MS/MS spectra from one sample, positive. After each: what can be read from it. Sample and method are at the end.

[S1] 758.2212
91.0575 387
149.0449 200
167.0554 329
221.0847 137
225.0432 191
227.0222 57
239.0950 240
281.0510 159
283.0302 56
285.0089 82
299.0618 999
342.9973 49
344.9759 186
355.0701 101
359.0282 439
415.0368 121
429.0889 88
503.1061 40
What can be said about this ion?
Unassigned. It comes off at 731 s.

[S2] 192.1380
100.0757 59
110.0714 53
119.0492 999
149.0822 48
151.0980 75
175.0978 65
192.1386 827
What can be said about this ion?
Composition C12H18NO+; not identified further. Class: Benzene and substituted derivatives. (p = 1.00). It comes off at 732 s.
Assigned peaks: m/z 192.1386 precursor; m/z 119.0492 C8H7O+ (loss of C4H11N); m/z 100.0757 C5H10NO+ (loss of C7H8)

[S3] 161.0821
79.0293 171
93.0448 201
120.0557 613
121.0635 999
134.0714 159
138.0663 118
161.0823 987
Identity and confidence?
Composition C8H9N4+; not identified further. (p = 1.00). It comes off at 727 s.
Assigned peaks: m/z 161.0823 precursor; m/z 134.0714 C7H8N3+ (loss of HCN); m/z 121.0635 C6H7N3+•; m/z 120.0557 C6H6N3+ (loss of C2H3N); m/z 93.0448 C5H5N2+ (loss of C3H4N2); m/z 79.0293 C4H3N2+ (loss of C4H6N2)

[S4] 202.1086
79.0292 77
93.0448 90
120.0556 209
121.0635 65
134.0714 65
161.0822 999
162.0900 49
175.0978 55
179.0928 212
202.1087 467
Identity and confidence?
Composition C10H12N5+; not identified further. (p = 0.99). It comes off at 727 s.
Assigned peaks: m/z 202.1087 precursor; m/z 175.0978 C9H11N4+ (loss of HCN); m/z 161.0822 C8H9N4+ (loss of C2H3N); m/z 134.0714 C7H8N3+ (loss of C3H4N2); m/z 120.0556 C6H6N3+ (loss of C4H6N2); m/z 93.0448 C5H5N2+; m/z 79.0292 C4H3N2+

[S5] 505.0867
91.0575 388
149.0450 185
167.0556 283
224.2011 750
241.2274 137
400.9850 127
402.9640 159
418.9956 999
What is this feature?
No confident match or formula. It comes off at 738 s.

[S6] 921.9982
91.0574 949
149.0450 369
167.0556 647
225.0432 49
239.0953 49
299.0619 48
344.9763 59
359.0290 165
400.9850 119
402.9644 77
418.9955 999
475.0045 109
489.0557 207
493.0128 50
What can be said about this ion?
No annotation. It comes off at 736 s.

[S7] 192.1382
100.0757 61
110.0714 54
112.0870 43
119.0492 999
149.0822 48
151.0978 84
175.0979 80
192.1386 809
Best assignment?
Composition C12H18NO+; not identified further. Class: Benzene and substituted derivatives. (p = 1.00). It comes off at 725 s.
Assigned peaks: m/z 192.1386 precursor; m/z 119.0492 C8H7O+ (loss of C4H11N); m/z 100.0757 C5H10NO+ (loss of C7H8)

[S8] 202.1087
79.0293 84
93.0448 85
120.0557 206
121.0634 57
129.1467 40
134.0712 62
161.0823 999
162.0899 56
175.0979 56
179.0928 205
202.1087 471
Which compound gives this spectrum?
Composition C10H12N5+; not identified further. (p = 0.99). It comes off at 740 s.
Assigned peaks: m/z 202.1087 precursor; m/z 175.0979 C9H11N4+ (loss of HCN); m/z 161.0823 C8H9N4+ (loss of C2H3N); m/z 134.0712 C7H8N3+ (loss of C3H4N2); m/z 120.0557 C6H6N3+ (loss of C4H6N2); m/z 93.0448 C5H5N2+; m/z 79.0293 C4H3N2+

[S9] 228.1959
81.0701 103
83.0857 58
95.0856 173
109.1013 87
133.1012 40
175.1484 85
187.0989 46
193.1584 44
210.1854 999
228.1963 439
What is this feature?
Likely formula C13H25NO2 ([M+H]+, ion C13H26NO2+). (p = 0.91). It comes off at 741 s.
Structure candidates for C13H25NO2 [M+H]+, most likely first: 0.41 13-aminotridec-8-enoic acid, NCCCCC=CCCCCCCC(=O)O; 0.59 none of these
Assigned peaks: m/z 228.1963 precursor; m/z 210.1854 C13H24NO+ (loss of H2O); m/z 193.1584 C13H21O+ (loss of H2O + NH3); m/z 175.1484 C13H19+ (loss of 2 H2O + NH3); m/z 133.1012 C10H13+ (loss of C3H13NO2); m/z 109.1013 C8H13+; m/z 95.0856 C7H11+; m/z 83.0857 C6H11+; m/z 81.0701 C6H9+

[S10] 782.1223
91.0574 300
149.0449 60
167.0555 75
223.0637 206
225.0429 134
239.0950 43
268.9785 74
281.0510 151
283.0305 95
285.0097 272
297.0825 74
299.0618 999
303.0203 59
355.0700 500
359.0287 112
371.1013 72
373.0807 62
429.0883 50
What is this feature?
No annotation. It comes off at 729 s.

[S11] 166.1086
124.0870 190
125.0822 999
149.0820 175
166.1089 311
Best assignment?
Composition C7H12N5+; not identified further. (p = 1.00). It comes off at 729 s.
Assigned peaks: m/z 166.1089 precursor; m/z 149.0820 C7H9N4+ (loss of NH3); m/z 125.0822 C5H9N4+ (loss of C2H3N); m/z 124.0870 C6H10N3+ (loss of CH2N2)

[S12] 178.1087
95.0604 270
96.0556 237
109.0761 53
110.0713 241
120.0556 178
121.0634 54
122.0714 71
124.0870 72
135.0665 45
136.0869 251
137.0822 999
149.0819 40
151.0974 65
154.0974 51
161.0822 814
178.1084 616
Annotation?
Composition C8H12N5+; not identified further. (p = 1.00). It comes off at 741 s.
Assigned peaks: m/z 178.1084 precursor; m/z 161.0822 C8H9N4+ (loss of NH3); m/z 151.0974 C7H11N4+ (loss of HCN); m/z 149.0819 C7H9N4+ (loss of CH3N); m/z 137.0822 C6H9N4+ (loss of C2H3N); m/z 136.0869 C7H10N3+ (loss of CH2N2); m/z 135.0665 C6H7N4+ (loss of C2H5N); m/z 124.0870 C6H10N3+ (loss of C2H2N2); m/z 122.0714 C6H8N3+ (loss of C2H4N2); m/z 120.0556 C6H6N3+ (loss of C2H6N2); m/z 110.0713 C5H8N3+ (loss of C3H4N2); m/z 109.0761 C6H9N2+ (loss of C2H3N3); m/z 96.0556 C4H6N3+ (loss of C4H6N2); m/z 95.0604 C5H7N2+ (loss of C3H5N3)

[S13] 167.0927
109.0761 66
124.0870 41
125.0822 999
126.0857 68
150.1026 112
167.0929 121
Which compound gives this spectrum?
Likely formula C7H10N4O ([M+H]+, ion C7H11N4O+). Class: Organonitrogen compounds. (p = 0.94). It comes off at 744 s.
Structure candidates for C7H10N4O [M+H]+, most likely first: 0.06 CC(=O)Nc1nc(C)nc(C)n1 (in silico); 0.05 CC(=O)Nc1nnc(C)c(C)n1 (in silico); 0.04 N-[6-(methylamino)pyrimidin-4-yl]acetamide, CNc1cc(NC(C)=O)ncn1; 0.85 none of these
Assigned peaks: m/z 167.0929 precursor; m/z 125.0822 C5H9N4+ (loss of C2H2O); m/z 124.0870 C6H10N3+ (loss of HNCO); m/z 109.0761 C6H9N2+ (loss of CH2N2O)

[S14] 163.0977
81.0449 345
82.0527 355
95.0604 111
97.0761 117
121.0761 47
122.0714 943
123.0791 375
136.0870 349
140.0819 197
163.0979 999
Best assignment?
Composition C8H11N4+; not identified further. (p = 1.00). It comes off at 743 s.
Assigned peaks: m/z 163.0979 precursor; m/z 136.0870 C7H10N3+ (loss of HCN); m/z 123.0791 C6H9N3+•; m/z 122.0714 C6H8N3+ (loss of C2H3N); m/z 121.0761 C7H9N2+ (loss of CH2N2); m/z 97.0761 C5H9N2+ (loss of C3H2N2); m/z 95.0604 C5H7N2+ (loss of C3H4N2); m/z 81.0449 C4H5N2+ (loss of C4H6N2)

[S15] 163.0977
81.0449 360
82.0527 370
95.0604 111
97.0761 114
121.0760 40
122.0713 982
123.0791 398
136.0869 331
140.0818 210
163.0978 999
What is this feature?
Composition C8H11N4+; not identified further. (p = 1.00). It comes off at 730 s.
Assigned peaks: m/z 163.0978 precursor; m/z 136.0869 C7H10N3+ (loss of HCN); m/z 123.0791 C6H9N3+•; m/z 122.0713 C6H8N3+ (loss of C2H3N); m/z 121.0760 C7H9N2+ (loss of CH2N2); m/z 97.0761 C5H9N2+ (loss of C3H2N2); m/z 95.0604 C5H7N2+ (loss of C3H4N2); m/z 81.0449 C4H5N2+ (loss of C4H6N2)

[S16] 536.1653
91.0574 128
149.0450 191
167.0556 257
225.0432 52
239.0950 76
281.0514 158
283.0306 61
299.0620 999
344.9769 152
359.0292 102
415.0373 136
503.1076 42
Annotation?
No annotation. It comes off at 743 s.

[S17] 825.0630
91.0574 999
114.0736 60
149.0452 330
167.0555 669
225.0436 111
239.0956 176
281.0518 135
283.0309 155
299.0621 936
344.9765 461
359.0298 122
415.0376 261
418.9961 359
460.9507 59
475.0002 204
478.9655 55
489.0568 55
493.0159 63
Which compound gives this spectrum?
Not annotated. It comes off at 736 s.

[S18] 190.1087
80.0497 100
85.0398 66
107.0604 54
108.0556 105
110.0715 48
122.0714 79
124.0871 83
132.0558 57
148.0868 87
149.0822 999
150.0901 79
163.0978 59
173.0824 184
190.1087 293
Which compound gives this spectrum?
Composition C9H12N5+; not identified further. (p = 0.99). It comes off at 739 s.
Assigned peaks: m/z 190.1087 precursor; m/z 173.0824 C9H9N4+ (loss of NH3); m/z 163.0978 C8H11N4+ (loss of HCN); m/z 149.0822 C7H9N4+ (loss of C2H3N); m/z 148.0868 C8H10N3+ (loss of CH2N2); m/z 132.0558 C7H6N3+ (loss of C2H6N2); m/z 124.0871 C6H10N3+ (loss of C3H2N2); m/z 122.0714 C6H8N3+ (loss of C3H4N2); m/z 110.0715 C5H8N3+ (loss of C4H4N2); m/z 108.0556 C5H6N3+ (loss of C4H6N2); m/z 107.0604 C6H7N2+ (loss of C3H5N3); m/z 80.0497 C5H6N+

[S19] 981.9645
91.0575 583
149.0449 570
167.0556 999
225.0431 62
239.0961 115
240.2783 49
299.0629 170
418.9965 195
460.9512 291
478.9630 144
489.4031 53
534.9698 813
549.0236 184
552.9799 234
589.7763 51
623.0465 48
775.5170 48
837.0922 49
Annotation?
No annotation. It comes off at 733 s.

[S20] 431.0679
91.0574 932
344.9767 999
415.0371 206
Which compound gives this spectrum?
No confident match or formula. It comes off at 736 s.

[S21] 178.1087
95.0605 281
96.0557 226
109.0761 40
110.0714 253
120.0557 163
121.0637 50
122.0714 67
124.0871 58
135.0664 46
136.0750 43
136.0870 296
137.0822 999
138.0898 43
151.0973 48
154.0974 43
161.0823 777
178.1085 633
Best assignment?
Composition C8H12N5+; not identified further. (p = 1.00). It comes off at 725 s.
Assigned peaks: m/z 178.1085 precursor; m/z 161.0823 C8H9N4+ (loss of NH3); m/z 151.0973 C7H11N4+ (loss of HCN); m/z 137.0822 C6H9N4+ (loss of C2H3N); m/z 136.0870 C7H10N3+ (loss of CH2N2); m/z 135.0664 C6H7N4+ (loss of C2H5N); m/z 124.0871 C6H10N3+ (loss of C2H2N2); m/z 122.0714 C6H8N3+ (loss of C2H4N2); m/z 120.0557 C6H6N3+ (loss of C2H6N2); m/z 110.0714 C5H8N3+ (loss of C3H4N2); m/z 109.0761 C6H9N2+ (loss of C2H3N3); m/z 96.0557 C4H6N3+ (loss of C4H6N2); m/z 95.0605 C5H7N2+ (loss of C3H5N3)

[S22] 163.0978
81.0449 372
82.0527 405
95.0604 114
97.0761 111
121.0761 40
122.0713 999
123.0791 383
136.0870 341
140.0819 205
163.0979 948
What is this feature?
Composition C8H11N4+; not identified further. (p = 1.00). It comes off at 737 s.
Assigned peaks: m/z 163.0979 precursor; m/z 136.0870 C7H10N3+ (loss of HCN); m/z 123.0791 C6H9N3+•; m/z 122.0713 C6H8N3+ (loss of C2H3N); m/z 121.0761 C7H9N2+ (loss of CH2N2); m/z 97.0761 C5H9N2+ (loss of C3H2N2); m/z 95.0604 C5H7N2+ (loss of C3H4N2); m/z 81.0449 C4H5N2+ (loss of C4H6N2)

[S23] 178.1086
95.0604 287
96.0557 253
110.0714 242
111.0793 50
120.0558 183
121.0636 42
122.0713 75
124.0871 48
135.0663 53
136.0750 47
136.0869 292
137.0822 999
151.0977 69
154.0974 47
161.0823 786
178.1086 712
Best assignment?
Composition C8H12N5+; not identified further. (p = 1.00). It comes off at 735 s.
Assigned peaks: m/z 178.1086 precursor; m/z 161.0823 C8H9N4+ (loss of NH3); m/z 151.0977 C7H11N4+ (loss of HCN); m/z 137.0822 C6H9N4+ (loss of C2H3N); m/z 136.0869 C7H10N3+ (loss of CH2N2); m/z 135.0663 C6H7N4+ (loss of C2H5N); m/z 124.0871 C6H10N3+ (loss of C2H2N2); m/z 122.0713 C6H8N3+ (loss of C2H4N2); m/z 120.0558 C6H6N3+ (loss of C2H6N2); m/z 110.0714 C5H8N3+ (loss of C3H4N2); m/z 96.0557 C4H6N3+ (loss of C4H6N2); m/z 95.0604 C5H7N2+ (loss of C3H5N3)

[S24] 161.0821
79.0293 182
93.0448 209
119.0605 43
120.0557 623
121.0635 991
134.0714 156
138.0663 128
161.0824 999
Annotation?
Composition C8H9N4+; not identified further. (p = 1.00). It comes off at 734 s.
Assigned peaks: m/z 161.0824 precursor; m/z 134.0714 C7H8N3+ (loss of HCN); m/z 121.0635 C6H7N3+•; m/z 120.0557 C6H6N3+ (loss of C2H3N); m/z 119.0605 C7H7N2+ (loss of CH2N2); m/z 93.0448 C5H5N2+ (loss of C3H4N2); m/z 79.0293 C4H3N2+ (loss of C4H6N2)

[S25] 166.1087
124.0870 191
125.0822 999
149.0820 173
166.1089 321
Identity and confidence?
Composition C7H12N5+; not identified further. (p = 1.00). It comes off at 742 s.
Assigned peaks: m/z 166.1089 precursor; m/z 149.0820 C7H9N4+ (loss of NH3); m/z 125.0822 C5H9N4+ (loss of C2H3N); m/z 124.0870 C6H10N3+ (loss of CH2N2)

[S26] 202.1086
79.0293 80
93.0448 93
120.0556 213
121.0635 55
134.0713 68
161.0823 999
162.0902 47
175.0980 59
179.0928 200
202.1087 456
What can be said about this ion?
Composition C10H12N5+; not identified further. (p = 0.99). It comes off at 734 s.
Assigned peaks: m/z 202.1087 precursor; m/z 175.0980 C9H11N4+ (loss of HCN); m/z 161.0823 C8H9N4+ (loss of C2H3N); m/z 134.0713 C7H8N3+ (loss of C3H4N2); m/z 120.0556 C6H6N3+ (loss of C4H6N2); m/z 93.0448 C5H5N2+; m/z 79.0293 C4H3N2+

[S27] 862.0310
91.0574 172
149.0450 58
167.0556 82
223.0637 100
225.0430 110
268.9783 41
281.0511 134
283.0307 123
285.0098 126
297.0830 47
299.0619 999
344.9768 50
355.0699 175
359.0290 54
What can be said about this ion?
Unassigned. It comes off at 732 s.

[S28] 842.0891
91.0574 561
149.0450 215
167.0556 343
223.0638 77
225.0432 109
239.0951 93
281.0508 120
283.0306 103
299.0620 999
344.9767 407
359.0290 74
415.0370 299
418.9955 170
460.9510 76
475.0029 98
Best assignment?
No annotation. It comes off at 737 s.

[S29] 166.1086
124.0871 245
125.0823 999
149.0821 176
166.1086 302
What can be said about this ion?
Composition C7H12N5+; not identified further. (p = 1.00). It comes off at 735 s.
Assigned peaks: m/z 166.1086 precursor; m/z 149.0821 C7H9N4+ (loss of NH3); m/z 125.0823 C5H9N4+ (loss of C2H3N); m/z 124.0871 C6H10N3+ (loss of CH2N2)

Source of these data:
Source given for the study: environmental samples
Acquired on: Q Exactive
Study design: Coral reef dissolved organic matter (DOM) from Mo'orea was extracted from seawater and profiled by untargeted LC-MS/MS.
Method: Q Exactive LC-MS/MS, PPL extract
Material: seawater DOM (PPL extract)
Setting: coral reef, Mo'orea
Study: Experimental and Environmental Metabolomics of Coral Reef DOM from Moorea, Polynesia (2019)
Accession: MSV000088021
